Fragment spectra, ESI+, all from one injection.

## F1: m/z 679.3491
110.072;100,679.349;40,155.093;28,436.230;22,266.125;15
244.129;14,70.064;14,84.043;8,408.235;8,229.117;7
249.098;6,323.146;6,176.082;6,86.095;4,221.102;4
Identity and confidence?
C29H47N10O9+; most likely C29H46N10O9 as [M+H]+. No structure assigned. (p = 0.93). Retention time: 6.1 min.
Peak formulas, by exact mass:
- 70.064 C4H8N+
- 110.072 C5H8N3+
- 155.093 C6H11N4O+
- 176.082 C9H10N3O+
- 229.117 C10H17N2O4+
- 244.129 C10H18N3O4+
- 679.349 C29H47N10O9+ (precursor)
Possible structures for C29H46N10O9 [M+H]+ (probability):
- CC(C)CC(NC(=O)CNC(=O)C(CCC(N)=O)NC(=O)C(N)Cc1cnc[nH]1)C(=O)N1CCCC1C(=O)NC(CCC(N)=O)C(=O)O (0.23)
- CCC(C)C(NC(=O)CNC(=O)C(CCC(N)=O)NC(=O)C(N)Cc1cnc[nH]1)C(=O)N1CCCC1C(=O)NC(CCC(N)=O)C(=O)O (in silico) (0.07)
- other (0.70)

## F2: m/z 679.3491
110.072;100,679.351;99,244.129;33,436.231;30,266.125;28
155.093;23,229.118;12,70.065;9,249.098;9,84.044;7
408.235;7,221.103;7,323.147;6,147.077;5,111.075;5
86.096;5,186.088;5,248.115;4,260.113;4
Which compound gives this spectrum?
C29H47N10O9+; most likely C29H46N10O9 as [M+H]+. No structure assigned. (p = 0.93). Retention time: 6.2 min.
Peak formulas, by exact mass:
- 70.065 C4H8N+
- 84.044 C4H6NO+
- 86.096 C5H12N+
- 110.072 C5H8N3+
- 147.077 C5H11N2O3+
- 155.093 C6H11N4O+
- 186.088 C7H12N3O3+
- 229.118 C10H17N2O4+
- 248.115 C11H14N5O2+
- 260.113 C11H18NO6+
- 679.351 C29H47N10O9+ (precursor)
Possible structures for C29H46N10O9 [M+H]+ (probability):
- CC(C)CC(NC(=O)CNC(=O)C(CCC(N)=O)NC(=O)C(N)Cc1cnc[nH]1)C(=O)N1CCCC1C(=O)NC(CCC(N)=O)C(=O)O (0.23)
- CCC(C)C(NC(=O)CNC(=O)C(CCC(N)=O)NC(=O)C(N)Cc1cnc[nH]1)C(=O)N1CCCC1C(=O)NC(CCC(N)=O)C(=O)O (in silico) (0.07)
- other (0.70)

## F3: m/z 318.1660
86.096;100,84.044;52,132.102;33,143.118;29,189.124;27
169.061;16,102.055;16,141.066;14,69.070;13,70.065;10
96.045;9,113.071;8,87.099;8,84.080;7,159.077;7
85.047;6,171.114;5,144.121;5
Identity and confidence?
C13H24N3O6+; most likely C13H23N3O6 as [M+H]+. No structure assigned. (p = 0.96). Retention time: 6.2 min.
Peak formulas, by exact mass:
- 69.070 C5H9+
- 70.065 C4H8N+
- 84.044 C4H6NO+
- 86.096 C5H12N+
- 96.045 C5H6NO+
- 102.055 C4H8NO2+
- 113.071 C5H9N2O+
- 132.102 C6H14NO2+
- 141.066 C6H9N2O2+
- 143.118 C7H15N2O+
- 159.077 C6H11N2O3+
- 169.061 C7H9N2O3+
- 189.124 C8H17N2O3+
Possible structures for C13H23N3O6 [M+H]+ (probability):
- Glu-Gly-Leu, CC(C)CC(NC(=O)CNC(=O)C(N)CCC(=O)O)C(=O)O (0.16)
- Glu-Gly-Ile, CCC(C)C(NC(=O)CNC(=O)C(N)CCC(=O)O)C(=O)O (0.08)
- other (0.76)

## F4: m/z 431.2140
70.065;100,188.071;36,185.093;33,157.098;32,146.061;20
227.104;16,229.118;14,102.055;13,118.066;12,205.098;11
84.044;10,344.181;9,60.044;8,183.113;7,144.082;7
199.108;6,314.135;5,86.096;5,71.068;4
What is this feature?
C18H31N4O8+; most likely C18H30N4O8 as [M+H]+. No structure assigned. Class: Polypeptides. (p = 0.99). Retention time: 6.2 min.
Peak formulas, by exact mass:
- 60.044 C2H6NO+
- 70.065 C4H8N+
- 84.044 C4H6NO+
- 86.096 C5H12N+
- 102.055 C4H8NO2+
- 118.066 C8H8N+
- 146.061 C9H8NO+
- 157.098 C7H13N2O2+
- 183.113 C9H15N2O2+
- 185.093 C8H13N2O3+
- 188.071 C11H10NO2+
- 199.108 C9H15N2O3+
- 205.098 C11H13N2O2+
- 227.104 C10H15N2O4+
- 229.118 C10H17N2O4+
- 314.135 C13H20N3O6+
- 344.181 C15H26N3O6+ (loss of C3H5NO2)
Possible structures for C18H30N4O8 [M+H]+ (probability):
- CC(C)C(NC(=O)C(CCC(=O)O)NC(=O)C1CCCN1C(=O)C(N)CO)C(=O)O (in silico) (0.18)
- other (0.82)

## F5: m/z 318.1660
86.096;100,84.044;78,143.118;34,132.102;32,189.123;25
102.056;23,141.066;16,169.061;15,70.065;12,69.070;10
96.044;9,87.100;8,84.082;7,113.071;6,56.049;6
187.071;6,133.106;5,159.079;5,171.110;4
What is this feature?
C13H24N3O6+; most likely C13H23N3O6 as [M+H]+. No structure assigned. (p = 0.96). Retention time: 6.2 min.
Peak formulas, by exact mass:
- 56.049 C3H6N+
- 69.070 C5H9+
- 70.065 C4H8N+
- 84.044 C4H6NO+
- 84.082 C5H10N+
- 86.096 C5H12N+
- 96.044 C5H6NO+
- 102.056 C4H8NO2+
- 113.071 C5H9N2O+
- 132.102 C6H14NO2+
- 141.066 C6H9N2O2+
- 143.118 C7H15N2O+
- 169.061 C7H9N2O3+
- 187.071 C7H11N2O4+
- 189.123 C8H17N2O3+
Possible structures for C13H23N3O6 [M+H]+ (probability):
- Glu-Gly-Leu, CC(C)CC(NC(=O)CNC(=O)C(N)CCC(=O)O)C(=O)O (0.16)
- Glu-Gly-Ile, CCC(C)C(NC(=O)CNC(=O)C(N)CCC(=O)O)C(=O)O (0.08)
- other (0.76)

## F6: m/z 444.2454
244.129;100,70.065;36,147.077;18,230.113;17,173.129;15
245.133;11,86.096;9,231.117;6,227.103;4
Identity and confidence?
C19H34N5O7+; most likely C19H33N5O7 as [M+H]+. No structure assigned. (p = 0.96). Retention time: 6.2 min.
Peak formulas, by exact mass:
- 70.065 C4H8N+
- 86.096 C5H12N+
- 147.077 C5H11N2O3+
- 173.129 C8H17N2O2+
- 227.103 C10H15N2O4+
- 230.113 C9H16N3O4+
- 244.129 C10H18N3O4+
Possible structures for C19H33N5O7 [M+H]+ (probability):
- CCC(C)C(NC(=O)C(N)CO)C(=O)N1CCCC1C(=O)NC(CCC(N)=O)C(=O)O (in silico) (0.13)
- CC(C)CC(NC(=O)C(N)CO)C(=O)N1CCCC1C(=O)NC(CCC(N)=O)C(=O)O (in silico) (0.06)
- other (0.81)

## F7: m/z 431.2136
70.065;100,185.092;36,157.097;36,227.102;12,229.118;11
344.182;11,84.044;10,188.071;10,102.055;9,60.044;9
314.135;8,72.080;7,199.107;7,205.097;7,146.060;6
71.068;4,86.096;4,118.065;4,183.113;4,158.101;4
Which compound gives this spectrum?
C18H31N4O8+; most likely C18H30N4O8 as [M+H]+. No structure assigned. (p = 0.99). Retention time: 6.2 min.
Peak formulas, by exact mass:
- 60.044 C2H6NO+
- 70.065 C4H8N+
- 72.080 C4H10N+
- 84.044 C4H6NO+
- 86.096 C5H12N+
- 102.055 C4H8NO2+
- 118.065 C8H8N+
- 146.060 C9H8NO+
- 157.097 C7H13N2O2+
- 183.113 C9H15N2O2+
- 185.092 C8H13N2O3+
- 188.071 C11H10NO2+
- 199.107 C9H15N2O3+
- 205.097 C11H13N2O2+
- 227.102 C10H15N2O4+
- 229.118 C10H17N2O4+
- 314.135 C13H20N3O6+
- 344.182 C15H26N3O6+ (loss of C3H5NO2)
Possible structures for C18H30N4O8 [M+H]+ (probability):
- CC(C)C(NC(=O)C(CCC(=O)O)NC(=O)C1CCCN1C(=O)C(N)CO)C(=O)O (in silico) (0.18)
- other (0.82)

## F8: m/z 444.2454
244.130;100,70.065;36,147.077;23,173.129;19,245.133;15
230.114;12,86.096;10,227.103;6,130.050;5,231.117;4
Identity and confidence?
C19H34N5O7+; most likely C19H33N5O7 as [M+H]+. No structure assigned. (p = 0.97). Retention time: 6.2 min.
Peak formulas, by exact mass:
- 70.065 C4H8N+
- 86.096 C5H12N+
- 130.050 C5H8NO3+
- 147.077 C5H11N2O3+
- 173.129 C8H17N2O2+
- 227.103 C10H15N2O4+
- 230.114 C9H16N3O4+
- 244.130 C10H18N3O4+
Possible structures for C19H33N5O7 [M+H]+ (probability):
- CCC(C)C(NC(=O)C(N)CO)C(=O)N1CCCC1C(=O)NC(CCC(N)=O)C(=O)O (in silico) (0.13)
- CC(C)CC(NC(=O)C(N)CO)C(=O)N1CCCC1C(=O)NC(CCC(N)=O)C(=O)O (in silico) (0.06)
- other (0.81)

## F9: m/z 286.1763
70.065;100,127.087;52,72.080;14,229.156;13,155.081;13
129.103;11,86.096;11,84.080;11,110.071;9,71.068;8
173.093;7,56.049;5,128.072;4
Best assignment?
C13H24N3O4+; most likely C13H23N3O4 as [M+H]+. No structure assigned. (p = 0.97). Retention time: 6.2 min.
Peak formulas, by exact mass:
- 56.049 C3H6N+
- 70.065 C4H8N+
- 72.080 C4H10N+
- 84.080 C5H10N+
- 86.096 C5H12N+
- 110.071 C5H8N3+
- 127.087 C6H11N2O+
- 129.103 C6H13N2O+
- 155.081 C7H11N2O2+
- 229.156 C11H21N2O3+ (loss of C2H3NO)
Possible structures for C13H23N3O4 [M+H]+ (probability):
- Gly-Pro-Ile, CCC(C)C(NC(=O)C1CCCN1C(=O)CN)C(=O)O (0.15)
- Gly-Pro-Leu, CC(C)CC(NC(=O)C1CCCN1C(=O)CN)C(=O)O (0.10)
- other (0.75)

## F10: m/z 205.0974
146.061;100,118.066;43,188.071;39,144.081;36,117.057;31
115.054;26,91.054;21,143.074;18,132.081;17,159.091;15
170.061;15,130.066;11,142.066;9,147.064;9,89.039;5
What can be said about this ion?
Putatively Tryptophan (C11H12N2O2, [M+H]+): c1(CC(N)C(=O)O)c[nH]c2ccccc12. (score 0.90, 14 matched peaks). Retention time: 6.2 min.
Peak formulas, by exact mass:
- 91.054 C7H7+
- 115.054 C9H7+ (loss of C2H6N2O2)
- 117.057 C8H7N+•
- 118.066 C8H8N+ (loss of C3H5NO2)
- 130.066 C9H8N+ indolylmethyl (quinolinium)
- 132.081 C9H10N+ (loss of C2H3NO2)
- 142.066 C10H8N+ (loss of CH5NO2)
- 143.074 C10H9N+•
- 144.081 C10H10N+ (loss of CH3NO2)
- 146.061 C9H8NO+ (loss of C2H5NO)
- 159.091 C10H11N2+ tryptophan immonium
- 170.061 C11H8NO+ (loss of H2O + NH3)
- 188.071 C11H10NO2+ (loss of NH3)

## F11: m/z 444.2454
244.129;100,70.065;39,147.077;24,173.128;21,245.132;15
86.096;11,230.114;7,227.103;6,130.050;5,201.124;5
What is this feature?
C19H34N5O7+; most likely C19H33N5O7 as [M+H]+. No structure assigned. (p = 0.97). Retention time: 6.2 min.
Peak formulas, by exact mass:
- 70.065 C4H8N+
- 86.096 C5H12N+
- 130.050 C5H8NO3+
- 147.077 C5H11N2O3+
- 173.128 C8H17N2O2+
- 201.124 C9H17N2O3+
- 227.103 C10H15N2O4+
- 230.114 C9H16N3O4+
- 244.129 C10H18N3O4+
Possible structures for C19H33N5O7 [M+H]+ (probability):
- CCC(C)C(NC(=O)C(N)CO)C(=O)N1CCCC1C(=O)NC(CCC(N)=O)C(=O)O (in silico) (0.13)
- CC(C)CC(NC(=O)C(N)CO)C(=O)N1CCCC1C(=O)NC(CCC(N)=O)C(=O)O (in silico) (0.06)
- other (0.81)

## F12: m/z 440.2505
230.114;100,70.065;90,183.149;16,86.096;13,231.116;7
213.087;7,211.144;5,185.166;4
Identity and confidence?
C20H34N5O6+; most likely C20H33N5O6 as [M+H]+. No structure assigned. (p = 1.00). Retention time: 6.2 min.
Peak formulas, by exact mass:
- 70.065 C4H8N+
- 86.096 C5H12N+
- 183.149 C10H19N2O+
- 211.144 C11H19N2O2+
- 213.087 C9H13N2O4+
- 230.114 C9H16N3O4+
Possible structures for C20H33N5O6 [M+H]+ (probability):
- CCC(C)C(NC(=O)C1CCCN1)C(=O)N1CCCC1C(=O)NC(CC(N)=O)C(=O)O (in silico) (0.16)
- other (0.84)

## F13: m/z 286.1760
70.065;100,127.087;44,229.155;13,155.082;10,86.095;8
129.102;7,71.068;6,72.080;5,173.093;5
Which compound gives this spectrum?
Level 3: related to the [M+H]+ ion of diprotin A, CCC(C)C(N)C(=O)N1CCCC1C(=O)NC(C(=O)O)C(C)CC, with -C4H8 (-56.0626 Da). That gives C13H23N3O4 ([M+H]+). The link is tentative. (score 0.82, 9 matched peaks). Retention time: 6.2 min.
Peak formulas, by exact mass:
- 70.065 C4H8N+
- 72.080 C4H10N+
- 127.087 C6H11N2O+
- 129.102 C6H13N2O+
- 155.082 C7H11N2O2+
- 229.155 C11H21N2O3+ (loss of C2H3NO)

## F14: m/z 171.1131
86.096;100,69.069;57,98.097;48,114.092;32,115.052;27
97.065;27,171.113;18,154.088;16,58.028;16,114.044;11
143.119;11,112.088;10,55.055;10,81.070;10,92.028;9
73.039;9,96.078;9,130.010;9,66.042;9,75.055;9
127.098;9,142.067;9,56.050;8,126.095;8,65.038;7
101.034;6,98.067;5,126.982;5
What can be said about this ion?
C8H15N2O2+; most likely C8H14N2O2 as [M+H]+. No structure assigned. (p = 0.93). Retention time: 6.2 min.
Peak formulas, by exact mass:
- 56.050 C3H6N+
- 58.028 C2H4NO+
- 65.038 C5H5+
- 69.069 C5H9+
- 73.039 C2H5N2O+ (loss of C6H10O)
- 75.055 C2H7N2O+ (loss of C6H8O)
- 81.070 C6H9+ (loss of C2H6N2O2)
- 86.096 C5H12N+ (loss of C3H3NO2)
- 97.065 C6H9O+ (loss of C2H6N2O)
- 98.097 C6H12N+ (loss of C2H3NO2)
- 101.034 C3H5N2O2+ (loss of C5H10)
- 114.092 C6H12NO+ (loss of C2H3NO)
- 171.113 C8H15N2O2+ (precursor)

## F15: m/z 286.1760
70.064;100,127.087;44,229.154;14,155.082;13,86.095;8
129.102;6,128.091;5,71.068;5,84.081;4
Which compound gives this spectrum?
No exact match. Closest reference: diprotin A, CCC(C)C(N)C(=O)N1CCCC1C(=O)NC(C(=O)O)C(C)CC ([M+H]+ 342.2387), shifted by -56.0626 (-C4H8). Formula C13H23N3O4, [M+H]+. The scaffold is a hypothesis. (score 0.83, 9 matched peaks). Retention time: 6.2 min.
Peak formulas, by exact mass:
- 70.064 C4H8N+
- 84.081 C5H10N+
- 127.087 C6H11N2O+
- 129.102 C6H13N2O+
- 155.082 C7H11N2O2+
- 229.154 C11H21N2O3+ (loss of C2H3NO)

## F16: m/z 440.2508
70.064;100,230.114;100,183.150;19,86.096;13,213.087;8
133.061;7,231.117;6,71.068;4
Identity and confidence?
C20H34N5O6+; most likely C20H33N5O6 as [M+H]+. No structure assigned. Class: Polypeptides. (p = 1.00). Retention time: 6.2 min.
Peak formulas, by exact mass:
- 70.064 C4H8N+
- 86.096 C5H12N+
- 133.061 C4H9N2O3+
- 183.150 C10H19N2O+
- 213.087 C9H13N2O4+
- 230.114 C9H16N3O4+
Possible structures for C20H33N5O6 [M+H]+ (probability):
- CCC(C)C(NC(=O)C1CCCN1)C(=O)N1CCCC1C(=O)NC(CC(N)=O)C(=O)O (in silico) (0.16)
- other (0.84)

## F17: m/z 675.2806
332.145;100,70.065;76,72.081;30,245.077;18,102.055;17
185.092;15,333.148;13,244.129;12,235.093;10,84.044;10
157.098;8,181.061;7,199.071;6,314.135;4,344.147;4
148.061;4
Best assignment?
The ion is C27H43N6O14+. (p = 0.92). Retention time: 6.2 min.
Peak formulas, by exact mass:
- 70.065 C4H8N+
- 72.081 C4H10N+
- 84.044 C4H6NO+
- 102.055 C4H8NO2+
- 148.061 C5H10NO4+
- 157.098 C7H13N2O2+
- 181.061 C8H9N2O3+
- 185.092 C8H13N2O3+
- 199.071 C8H11N2O4+
- 244.129 C10H18N3O4+
- 245.077 C9H13N2O6+
- 314.135 C13H20N3O6+

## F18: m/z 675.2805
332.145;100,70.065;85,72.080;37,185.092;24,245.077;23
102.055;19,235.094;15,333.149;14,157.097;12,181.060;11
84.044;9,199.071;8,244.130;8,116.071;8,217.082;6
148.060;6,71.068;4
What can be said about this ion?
C27H43N6O14+; most likely C27H42N6O14 as [M+H]+. No structure assigned. (p = 0.90). Retention time: 6.2 min.
Peak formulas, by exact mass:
- 70.065 C4H8N+
- 72.080 C4H10N+
- 84.044 C4H6NO+
- 102.055 C4H8NO2+
- 116.071 C5H10NO2+
- 148.060 C5H10NO4+
- 157.097 C7H13N2O2+
- 181.060 C8H9N2O3+
- 185.092 C8H13N2O3+
- 199.071 C8H11N2O4+
- 217.082 C8H13N2O5+
- 244.130 C10H18N3O4+
- 245.077 C9H13N2O6+
Possible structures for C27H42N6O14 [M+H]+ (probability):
- CC(C)C(NC(=O)C(CC(=O)O)NC(=O)C(N)CCC(=O)O)C(=O)N1CCCC1C(=O)NC(CO)C(=O)NC(CCC(=O)O)C(=O)O (in silico) (0.10)
- other (0.90)

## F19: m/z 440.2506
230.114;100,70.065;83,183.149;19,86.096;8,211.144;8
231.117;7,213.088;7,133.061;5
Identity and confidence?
C20H34N5O6+; most likely C20H33N5O6 as [M+H]+. No structure assigned. Class: Polypeptides. (p = 1.00). Retention time: 6.2 min.
Peak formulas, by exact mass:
- 70.065 C4H8N+
- 86.096 C5H12N+
- 133.061 C4H9N2O3+
- 183.149 C10H19N2O+
- 211.144 C11H19N2O2+
- 213.088 C9H13N2O4+
- 230.114 C9H16N3O4+
Possible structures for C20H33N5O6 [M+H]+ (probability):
- CCC(C)C(NC(=O)C1CCCN1)C(=O)N1CCCC1C(=O)NC(CC(N)=O)C(=O)O (in silico) (0.16)
- other (0.84)

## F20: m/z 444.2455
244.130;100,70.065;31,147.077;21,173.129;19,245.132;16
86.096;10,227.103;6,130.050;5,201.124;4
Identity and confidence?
C19H34N5O7+; most likely C19H33N5O7 as [M+H]+. No structure assigned. (p = 0.98). Retention time: 6.2 min.
Peak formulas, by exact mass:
- 70.065 C4H8N+
- 86.096 C5H12N+
- 130.050 C5H8NO3+
- 147.077 C5H11N2O3+
- 173.129 C8H17N2O2+
- 201.124 C9H17N2O3+
- 227.103 C10H15N2O4+
- 244.130 C10H18N3O4+
Possible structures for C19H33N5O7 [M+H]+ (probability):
- CCC(C)C(NC(=O)C(N)CO)C(=O)N1CCCC1C(=O)NC(CCC(N)=O)C(=O)O (in silico) (0.13)
- CC(C)CC(NC(=O)C(N)CO)C(=O)N1CCCC1C(=O)NC(CCC(N)=O)C(=O)O (in silico) (0.06)
- other (0.81)

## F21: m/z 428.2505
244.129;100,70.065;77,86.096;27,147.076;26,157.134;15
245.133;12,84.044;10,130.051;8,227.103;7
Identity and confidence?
C19H34N5O6+; most likely C19H33N5O6 as [M+H]+. No structure assigned. (p = 0.99). Retention time: 6.2 min.
Peak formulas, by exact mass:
- 70.065 C4H8N+
- 84.044 C4H6NO+
- 86.096 C5H12N+
- 130.051 C5H8NO3+
- 147.076 C5H11N2O3+
- 157.134 C8H17N2O+
- 227.103 C10H15N2O4+
- 244.129 C10H18N3O4+
Possible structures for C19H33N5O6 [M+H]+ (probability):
- CCC(C)C(NC(=O)C(C)N)C(=O)N1CCCC1C(=O)NC(CCC(N)=O)C(=O)O (in silico) (0.10)
- CC(C)CC(NC(=O)C(C)N)C(=O)N1CCCC1C(=O)NC(CCC(N)=O)C(=O)O (in silico) (0.07)
- other (0.83)

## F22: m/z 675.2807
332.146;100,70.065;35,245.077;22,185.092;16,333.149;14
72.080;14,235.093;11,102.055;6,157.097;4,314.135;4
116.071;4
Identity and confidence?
The ion is C27H43N6O14+. (p = 0.99). Retention time: 6.2 min.
Peak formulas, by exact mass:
- 70.065 C4H8N+
- 72.080 C4H10N+
- 102.055 C4H8NO2+
- 116.071 C5H10NO2+
- 157.097 C7H13N2O2+
- 185.092 C8H13N2O3+
- 314.135 C13H20N3O6+
- 332.146 C13H22N3O7+

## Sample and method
Source: Pseudomonas aeruginosa
Acquired on: timsTOF Pro
Sample metadata: method: reversed-phase C18 LC-MS, ESI positive, timsTOF Pro; time: grown to OD600 about 2; strain: isolate F1764; medium: LB medium; material: bacterial cell pellet; extract: methanol
Project: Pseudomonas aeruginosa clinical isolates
Keywords: Pseudomonas aeruginosa
Repository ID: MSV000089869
